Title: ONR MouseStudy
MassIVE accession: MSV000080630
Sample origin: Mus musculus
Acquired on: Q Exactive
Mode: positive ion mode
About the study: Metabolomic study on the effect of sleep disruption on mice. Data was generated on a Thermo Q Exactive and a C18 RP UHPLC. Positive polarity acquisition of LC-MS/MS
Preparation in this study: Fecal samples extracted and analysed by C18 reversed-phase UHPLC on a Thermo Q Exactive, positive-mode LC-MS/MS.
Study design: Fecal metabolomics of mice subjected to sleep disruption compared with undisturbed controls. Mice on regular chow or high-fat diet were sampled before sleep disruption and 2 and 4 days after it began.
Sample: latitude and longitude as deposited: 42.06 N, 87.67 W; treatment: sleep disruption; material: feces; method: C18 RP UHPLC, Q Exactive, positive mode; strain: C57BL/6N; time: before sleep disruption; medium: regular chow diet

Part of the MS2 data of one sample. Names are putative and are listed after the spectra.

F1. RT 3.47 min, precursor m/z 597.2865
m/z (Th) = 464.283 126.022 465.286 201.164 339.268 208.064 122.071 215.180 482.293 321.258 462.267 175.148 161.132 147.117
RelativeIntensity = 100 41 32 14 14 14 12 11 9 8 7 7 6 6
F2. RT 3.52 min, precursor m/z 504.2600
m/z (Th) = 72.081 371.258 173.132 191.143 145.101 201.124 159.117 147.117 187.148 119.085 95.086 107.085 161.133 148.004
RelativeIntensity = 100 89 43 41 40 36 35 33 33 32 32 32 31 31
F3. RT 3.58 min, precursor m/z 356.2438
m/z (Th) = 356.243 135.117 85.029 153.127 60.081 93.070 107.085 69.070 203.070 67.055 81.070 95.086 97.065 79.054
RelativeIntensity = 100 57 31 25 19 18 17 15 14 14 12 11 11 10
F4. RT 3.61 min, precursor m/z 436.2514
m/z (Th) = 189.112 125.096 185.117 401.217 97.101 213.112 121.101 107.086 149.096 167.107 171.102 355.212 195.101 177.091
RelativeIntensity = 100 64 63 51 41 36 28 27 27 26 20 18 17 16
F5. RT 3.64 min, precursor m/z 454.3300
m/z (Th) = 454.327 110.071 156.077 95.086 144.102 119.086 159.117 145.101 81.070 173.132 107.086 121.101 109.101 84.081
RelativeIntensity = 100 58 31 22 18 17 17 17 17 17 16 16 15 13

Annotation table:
F1 (597.2865): Taurochenodeoxycholic acid 3-sulfate, CC(CCC(=O)NCCS(=O)(=O)O)C1CCC2C3C(O)CC4CC(OS(=O)(=O)O)CCC4(C)C3CCC12C or a close isomer (C26H45NO9S2, [M+NH4]+). Class: Steroids and steroid derivatives. Estimated probability 0.90.
Ranked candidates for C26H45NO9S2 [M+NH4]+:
Taurochenodeoxycholic acid 3-sulfate, CC(CCC(=O)NCCS(=O)(=O)O)C1CCC2C3C(O)CC4CC(OS(=O)(=O)O)CCC4(C)C3CCC12C, p=38%
Taurochenodeoxycholic acid 7-sulfate, CC(CCC(=O)NCCS(=O)(=O)O)C1CCC2C3C(OS(=O)(=O)O)CC4CC(O)CCC4(C)C3CCC12C, p=12%
taurodeoxycholic acid 3-sulfate, CC(CCC(=O)NCCS(=O)(=O)O)C1CCC2C3CCC4CC(OS(=O)(=O)O)CCC4(C)C3CC(O)C12C, p=9%
none of these, p=41%
Fragment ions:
482.293 C23H48NO5S2+
339.268 C24H35O+
215.180 C16H23+
208.064 C7H14NO4S+
201.164 C15H21+
175.148 C13H19+
161.132 C12H17+
147.117 C11H15+
126.022 C2H8NO3S+
F2 (504.2600): The ion is C24H42NO8S+. Class: Steroids and steroid derivatives.
Fragment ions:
191.143 C13H19O+
187.148 C14H19+
173.132 C13H17+
161.133 C12H17+
159.117 C12H15+
147.117 C11H15+
145.101 C11H13+
119.085 C9H11+
107.085 C8H11+
95.086 C7H11+
F3 (356.2438): Fragments are those of a acylcarnitine. Mass fits CAR 12:2;O, C19H33NO5, as [M+H]+. Only the carbons, unsaturation and extra oxygens of the chain are known.
Fragment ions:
356.243 precursor
153.127 C10H17O+
135.117 C10H15+
107.085 C8H11+
97.065 C6H9O+
95.086 C7H11+
93.070 C7H9+
85.029 C4H5O2+
81.070 C6H9+
79.054 C6H7+
69.070 C5H9+
67.055 C5H7+
60.081 C3H10N+
F4 (436.2514): C20H38NO9+; most likely C20H34O9 as [M+NH4]+. No structure assigned. Estimated probability 0.95.
Fragment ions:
401.217 C20H33O8+ loss of H2O + NH3
355.212 C19H31O6+ loss of CH7NO3
213.112 C11H17O4+
195.101 C11H15O3+
189.112 C9H17O4+
185.117 C10H17O3+
177.091 C11H13O2+
171.102 C9H15O3+
167.107 C10H15O2+
149.096 C10H13O+
125.096 C8H13O+
107.086 C8H11+
97.101 C7H13+
F5 (454.3300): Formula only (level 4): ion C29H44NO3+; adduct uncertain.
Fragment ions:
454.327 precursor
173.132 C13H17+
159.117 C12H15+
145.101 C11H13+
144.102 C7H14NO2+
119.086 C9H11+
109.101 C8H13+
107.086 C8H11+
95.086 C7H11+
84.081 C5H10N+
81.070 C6H9+
